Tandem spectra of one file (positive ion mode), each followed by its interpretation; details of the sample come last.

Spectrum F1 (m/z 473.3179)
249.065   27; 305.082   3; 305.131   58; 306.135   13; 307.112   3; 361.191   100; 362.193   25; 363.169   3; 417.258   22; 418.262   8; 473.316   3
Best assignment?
C29H46O3P+; most likely C29H45O3P as [M+H]+. No structure assigned. Class: Benzene and substituted derivatives. Observed at 589 s.
Chance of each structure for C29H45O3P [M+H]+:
CC(C)(C)c1ccc(OP(C)(=O)Oc2ccc(C(C)(C)C)cc2C(C)(C)C)c(C(C)(C)C)c1 25%
bis(2,4-ditert-butylphenyl) methyl phosphite, COP(Oc1ccc(C(C)(C)C)cc1C(C)(C)C)Oc1ccc(C(C)(C)C)cc1C(C)(C)C 14%
Cc1cc(C(C)(C)C)c(OP(O)Oc2ccc(C(C)(C)C)cc2C(C)(C)C)c(C(C)(C)C)c1 11%
not listed 50%
Peak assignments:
305.131 C17H22O3P+ loss of C12H24
361.191 C21H30O3P+ loss of C8H16
417.258 C25H38O3P+ loss of C4H8
473.316 C29H46O3P+ precursor

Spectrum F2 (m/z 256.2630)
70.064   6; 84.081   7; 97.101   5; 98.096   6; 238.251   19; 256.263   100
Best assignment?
C16H34NO+; most likely C16H33NO as [M+H]+. No structure assigned. Observed at 551 s.
Peak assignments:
70.064 C4H8N+ loss of C12H26O
84.081 C5H10N+ loss of C11H24O
97.101 C7H13+ loss of C9H21NO
98.096 C6H12N+ loss of C10H22O
238.251 C16H32N+ loss of H2O
256.263 C16H34NO+ precursor

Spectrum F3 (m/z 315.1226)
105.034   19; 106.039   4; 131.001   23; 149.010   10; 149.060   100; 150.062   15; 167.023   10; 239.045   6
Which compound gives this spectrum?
[M+H]+ of C18H18O5: Diethylene glycol dibenzoate, O=C(OCCOCCOC(=O)c1ccccc1)c1ccccc1, or an isomer much like it. Observed at 822 s.
Chance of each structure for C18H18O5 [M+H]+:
Diethylene glycol dibenzoate, O=C(OCCOCCOC(=O)c1ccccc1)c1ccccc1 41%
not listed 59%
Peak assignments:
105.034 C7H5O+
149.060 C9H9O2+ loss of C9H10O3

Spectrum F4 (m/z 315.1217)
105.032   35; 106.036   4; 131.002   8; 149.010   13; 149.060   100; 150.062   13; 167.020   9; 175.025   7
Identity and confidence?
[M+H]+ of C18H18O5: Diethylene glycol dibenzoate, O=C(OCCOCCOC(=O)c1ccccc1)c1ccccc1, or an isomer much like it. Observed at 823 s.
Chance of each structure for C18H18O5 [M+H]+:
Diethylene glycol dibenzoate, O=C(OCCOCCOC(=O)c1ccccc1)c1ccccc1 41%
not listed 59%
Peak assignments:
105.032 C7H5O+
149.060 C9H9O2+ loss of C9H10O3

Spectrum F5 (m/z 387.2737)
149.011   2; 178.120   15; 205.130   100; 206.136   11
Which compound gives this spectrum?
The ion is C20H36N4NaO2+. Observed at 248 s.
Peak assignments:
178.120 C9H17NNaO+
205.130 C10H18N2NaO+ loss of C10H18N2O

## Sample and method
Instrument: maXis
Method: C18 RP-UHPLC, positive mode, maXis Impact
Run type: blank
Data set: GFOP - Food - Plate3 fermentedLQ
